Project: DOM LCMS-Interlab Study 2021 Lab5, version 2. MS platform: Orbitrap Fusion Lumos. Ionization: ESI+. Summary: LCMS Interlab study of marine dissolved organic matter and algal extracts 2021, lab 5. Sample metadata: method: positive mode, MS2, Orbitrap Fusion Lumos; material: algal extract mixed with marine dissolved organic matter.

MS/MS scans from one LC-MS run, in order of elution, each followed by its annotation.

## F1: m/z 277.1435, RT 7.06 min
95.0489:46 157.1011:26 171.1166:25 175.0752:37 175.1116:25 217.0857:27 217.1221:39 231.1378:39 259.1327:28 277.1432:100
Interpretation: The ion is C16H21O4+.
Peaks:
- m/z 95.0489 C6H7O+
- m/z 157.1011 C12H13+
- m/z 171.1166 C13H15+
- m/z 175.0752 C11H11O2+
- m/z 175.1116 C12H15O+
- m/z 217.0857 C13H13O3+
- m/z 217.1221 C14H17O2+
- m/z 231.1378 C15H19O2+
- m/z 259.1327 C16H19O3+
- m/z 277.1432 precursor

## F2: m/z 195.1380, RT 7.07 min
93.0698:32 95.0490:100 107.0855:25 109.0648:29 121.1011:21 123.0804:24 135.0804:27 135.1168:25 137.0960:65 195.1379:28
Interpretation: The ion is C12H19O2+.
Peaks:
- m/z 93.0698 C7H9+
- m/z 95.0490 C6H7O+
- m/z 107.0855 C8H11+
- m/z 109.0648 C7H9O+
- m/z 121.1011 C9H13+
- m/z 123.0804 C8H11O+
- m/z 135.0804 C9H11O+
- m/z 135.1168 C10H15+
- m/z 137.0960 C9H13O+
- m/z 195.1379 precursor

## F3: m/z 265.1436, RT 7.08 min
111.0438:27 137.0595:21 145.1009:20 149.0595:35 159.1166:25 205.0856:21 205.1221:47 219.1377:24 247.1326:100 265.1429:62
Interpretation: The ion is C15H21O4+.
Peaks:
- m/z 111.0438 C6H7O2+
- m/z 137.0595 C8H9O2+
- m/z 145.1009 C11H13+
- m/z 149.0595 C9H9O2+
- m/z 159.1166 C12H15+
- m/z 205.0856 C12H13O3+
- m/z 205.1221 C13H17O2+
- m/z 219.1377 C14H19O2+
- m/z 247.1326 C15H19O3+
- m/z 265.1429 precursor

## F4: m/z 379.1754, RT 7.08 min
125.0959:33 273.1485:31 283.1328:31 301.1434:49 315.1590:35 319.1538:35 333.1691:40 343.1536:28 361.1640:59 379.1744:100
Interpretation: Ion C20H27O7+, likely [M+H]+ of C20H26O7; structure open.
Chance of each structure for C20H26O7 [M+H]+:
- COC1=C(C)C2(O)CC(=O)OC3CC4CCC(O)C(=O)C4(C)C(C1=O)C32C 0.05
- C=C(C)C1(O)OC2CC3(C)OC(=CC3=O)C(C)C(OC)C3OC(=O)C1(C)C23 0.04
- COC1C2OC(=O)C(C2C(C)C)C2C3OC3C3(CC(=C(C)O)C(=O)O3)C12C (in silico) 0.04
- other 0.87
Peaks:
- m/z 125.0959 C8H13O+
- m/z 273.1485 C17H21O3+
- m/z 283.1328 C18H19O3+
- m/z 301.1434 C18H21O4+
- m/z 315.1590 C19H23O4+
- m/z 319.1538 C18H23O5+
- m/z 333.1691 C19H25O5+
- m/z 343.1536 C20H23O5+
- m/z 361.1640 C20H25O6+
- m/z 379.1744 precursor

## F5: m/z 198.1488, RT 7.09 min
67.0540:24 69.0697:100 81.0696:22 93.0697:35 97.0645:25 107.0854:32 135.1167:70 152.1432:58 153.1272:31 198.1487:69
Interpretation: Tentative composition C11H20NO2+.
Peaks:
- m/z 67.0540 C5H7+
- m/z 69.0697 C5H9+
- m/z 81.0696 C6H9+
- m/z 93.0697 C7H9+
- m/z 97.0645 C6H9O+
- m/z 107.0854 C8H11+
- m/z 135.1167 C10H15+
- m/z 152.1432 C10H18N+
- m/z 153.1272 C10H17O+
- m/z 198.1487 precursor

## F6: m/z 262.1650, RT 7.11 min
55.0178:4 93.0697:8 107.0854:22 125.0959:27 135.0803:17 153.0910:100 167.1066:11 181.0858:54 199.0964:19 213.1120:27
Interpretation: The ion is C12H24NO5+.
Peaks:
- m/z 55.0178 C3H3O+
- m/z 93.0697 C7H9+
- m/z 107.0854 C8H11+
- m/z 125.0959 C8H13O+
- m/z 135.0803 C9H11O+
- m/z 153.0910 C9H13O2+
- m/z 167.1066 C10H15O2+
- m/z 181.0858 C10H13O3+
- m/z 199.0964 C10H15O4+
- m/z 213.1120 C11H17O4+

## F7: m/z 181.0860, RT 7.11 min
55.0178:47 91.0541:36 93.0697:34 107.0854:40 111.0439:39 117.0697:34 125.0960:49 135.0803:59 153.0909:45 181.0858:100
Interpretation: The ion is C10H13O3+.
Peaks:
- m/z 55.0178 C3H3O+
- m/z 91.0541 C7H7+
- m/z 93.0697 C7H9+
- m/z 107.0854 C8H11+
- m/z 111.0439 C6H7O2+
- m/z 117.0697 C9H9+
- m/z 125.0960 C8H13O+
- m/z 135.0803 C9H11O+
- m/z 153.0909 C9H13O2+
- m/z 181.0858 precursor

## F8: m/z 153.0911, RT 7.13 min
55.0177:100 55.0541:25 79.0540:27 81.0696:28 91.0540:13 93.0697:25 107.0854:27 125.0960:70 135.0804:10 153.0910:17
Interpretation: The ion is C9H13O2+.
Peaks:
- m/z 55.0177 C3H3O+
- m/z 55.0541 C4H7+
- m/z 79.0540 C6H7+
- m/z 81.0696 C6H9+
- m/z 91.0540 C7H7+
- m/z 93.0697 C7H9+
- m/z 107.0854 C8H11+
- m/z 125.0960 C8H13O+
- m/z 135.0804 C9H11O+
- m/z 153.0910 precursor

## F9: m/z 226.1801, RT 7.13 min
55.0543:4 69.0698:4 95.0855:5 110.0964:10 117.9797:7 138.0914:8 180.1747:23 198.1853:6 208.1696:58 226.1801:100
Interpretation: Ion C13H24NO2+, likely [M+H]+ of C13H23NO2; structure open.
Peaks:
- m/z 55.0543 C4H7+
- m/z 69.0698 C5H9+
- m/z 95.0855 C7H11+
- m/z 110.0964 C7H12N+
- m/z 138.0914 C8H12NO+
- m/z 180.1747 C12H22N+
- m/z 198.1853 C12H24NO+
- m/z 208.1696 C13H22NO+
- m/z 226.1801 precursor

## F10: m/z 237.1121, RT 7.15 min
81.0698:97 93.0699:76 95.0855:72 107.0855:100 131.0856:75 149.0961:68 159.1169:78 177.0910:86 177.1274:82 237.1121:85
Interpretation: The ion is C13H17O4+.
Peaks:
- m/z 81.0698 C6H9+
- m/z 93.0699 C7H9+
- m/z 95.0855 C7H11+
- m/z 107.0855 C8H11+
- m/z 131.0856 C10H11+
- m/z 149.0961 C10H13O+
- m/z 159.1169 C12H15+
- m/z 177.0910 C11H13O2+
- m/z 237.1121 precursor

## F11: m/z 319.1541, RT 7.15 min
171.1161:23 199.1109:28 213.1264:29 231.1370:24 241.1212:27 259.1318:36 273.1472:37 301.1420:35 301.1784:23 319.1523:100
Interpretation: The ion is C18H23O5+.
Peaks:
- m/z 171.1161 C13H15+
- m/z 199.1109 C14H15O+
- m/z 213.1264 C15H17O+
- m/z 231.1370 C15H19O2+
- m/z 241.1212 C16H17O2+
- m/z 259.1318 C16H19O3+
- m/z 273.1472 C17H21O3+
- m/z 301.1420 C18H21O4+
- m/z 319.1523 precursor

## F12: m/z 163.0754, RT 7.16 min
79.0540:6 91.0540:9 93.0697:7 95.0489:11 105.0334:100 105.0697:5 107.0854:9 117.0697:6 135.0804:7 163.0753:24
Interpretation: The ion is C10H11O2+.
Peaks:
- m/z 79.0540 C6H7+
- m/z 91.0540 C7H7+
- m/z 93.0697 C7H9+
- m/z 95.0489 C6H7O+
- m/z 105.0334 C7H5O+
- m/z 105.0697 C8H9+
- m/z 107.0854 C8H11+
- m/z 117.0697 C9H9+
- m/z 135.0804 C9H11O+
- m/z 163.0753 precursor

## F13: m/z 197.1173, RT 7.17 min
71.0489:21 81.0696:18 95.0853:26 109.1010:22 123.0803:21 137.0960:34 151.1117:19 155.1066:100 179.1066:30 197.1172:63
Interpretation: The ion is C11H17O3+.
Peaks:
- m/z 71.0489 C4H7O+
- m/z 81.0696 C6H9+
- m/z 95.0853 C7H11+
- m/z 109.1010 C8H13+
- m/z 123.0803 C8H11O+
- m/z 137.0960 C9H13O+
- m/z 151.1117 C10H15O+
- m/z 155.1066 C9H15O2+
- m/z 179.1066 C11H15O2+
- m/z 197.1172 precursor

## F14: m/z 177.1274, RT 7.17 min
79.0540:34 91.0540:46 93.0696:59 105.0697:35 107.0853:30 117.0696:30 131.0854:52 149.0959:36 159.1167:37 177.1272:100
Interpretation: The ion is C12H17O+.
Peaks:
- m/z 79.0540 C6H7+
- m/z 91.0540 C7H7+
- m/z 93.0696 C7H9+
- m/z 105.0697 C8H9+
- m/z 107.0853 C8H11+
- m/z 117.0696 C9H9+
- m/z 131.0854 C10H11+
- m/z 149.0959 C10H13O+
- m/z 159.1167 C12H15+
- m/z 177.1272 precursor

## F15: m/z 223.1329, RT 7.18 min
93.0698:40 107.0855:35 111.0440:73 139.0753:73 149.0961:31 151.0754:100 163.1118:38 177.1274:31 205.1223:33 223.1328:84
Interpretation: The ion is C13H19O3+.
Peaks:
- m/z 93.0698 C7H9+
- m/z 107.0855 C8H11+
- m/z 111.0440 C6H7O2+
- m/z 139.0753 C8H11O2+
- m/z 149.0961 C10H13O+
- m/z 151.0754 C9H11O2+
- m/z 163.1118 C11H15O+
- m/z 177.1274 C12H17O+
- m/z 205.1223 C13H17O2+
- m/z 223.1328 precursor

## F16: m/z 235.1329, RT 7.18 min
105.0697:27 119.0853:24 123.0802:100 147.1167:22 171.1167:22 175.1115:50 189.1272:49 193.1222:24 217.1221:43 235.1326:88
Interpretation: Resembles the [M+H]+ spectrum of 1,2-Dihydro-alpha-santonin (CC1=C2C3OC(=O)C(C)C3CCC2(C)CCC1=O, m/z 249.1485); the precursor differs by -CH2. So [M+H]+ of C14H18O3. Likely change: one CH2 fewer (demethylated form or lower homolog). Treat the relationship as a lead only.
Peaks:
- m/z 105.0697 C8H9+
- m/z 119.0853 C9H11+
- m/z 123.0802 C8H11O+
- m/z 147.1167 C11H15+
- m/z 171.1167 C13H15+
- m/z 175.1115 C12H15O+
- m/z 189.1272 C13H17O+
- m/z 193.1222 C12H17O2+
- m/z 217.1221 C14H17O2+
- m/z 235.1326 precursor

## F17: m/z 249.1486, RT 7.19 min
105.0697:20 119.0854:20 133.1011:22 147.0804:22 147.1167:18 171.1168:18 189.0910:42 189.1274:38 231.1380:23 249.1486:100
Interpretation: Ion C15H21O3+, likely [M+H]+ of C15H20O3; structure open.
Peaks:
- m/z 105.0697 C8H9+
- m/z 119.0854 C9H11+
- m/z 133.1011 C10H13+
- m/z 147.0804 C10H11O+
- m/z 147.1167 C11H15+
- m/z 171.1168 C13H15+
- m/z 189.0910 C12H13O2+
- m/z 189.1274 C13H17O+
- m/z 231.1380 C15H19O2+
- m/z 249.1486 precursor

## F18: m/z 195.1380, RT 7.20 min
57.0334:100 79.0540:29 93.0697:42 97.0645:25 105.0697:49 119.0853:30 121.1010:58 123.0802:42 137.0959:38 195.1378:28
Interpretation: The ion is C12H19O2+.
Peaks:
- m/z 57.0334 C3H5O+
- m/z 79.0540 C6H7+
- m/z 93.0697 C7H9+
- m/z 97.0645 C6H9O+
- m/z 105.0697 C8H9+
- m/z 119.0853 C9H11+
- m/z 121.1010 C9H13+
- m/z 123.0802 C8H11O+
- m/z 137.0959 C9H13O+
- m/z 195.1378 precursor

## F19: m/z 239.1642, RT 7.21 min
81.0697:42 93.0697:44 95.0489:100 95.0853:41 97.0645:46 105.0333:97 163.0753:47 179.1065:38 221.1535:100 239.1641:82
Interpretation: Ion C14H23O3+, likely [M+H]+ of C14H22O3; structure open.
Peaks:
- m/z 81.0697 C6H9+
- m/z 93.0697 C7H9+
- m/z 95.0489 C6H7O+
- m/z 95.0853 C7H11+
- m/z 97.0645 C6H9O+
- m/z 105.0333 C7H5O+
- m/z 179.1065 C11H15O2+
- m/z 221.1535 C14H21O2+
- m/z 239.1641 precursor

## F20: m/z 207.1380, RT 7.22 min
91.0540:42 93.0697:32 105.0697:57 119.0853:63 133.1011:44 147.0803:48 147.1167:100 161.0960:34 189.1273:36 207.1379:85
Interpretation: The ion is C13H19O2+.
Peaks:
- m/z 91.0540 C7H7+
- m/z 93.0697 C7H9+
- m/z 105.0697 C8H9+
- m/z 119.0853 C9H11+
- m/z 133.1011 C10H13+
- m/z 147.0803 C10H11O+
- m/z 147.1167 C11H15+
- m/z 161.0960 C11H13O+
- m/z 189.1273 C13H17O+
- m/z 207.1379 precursor
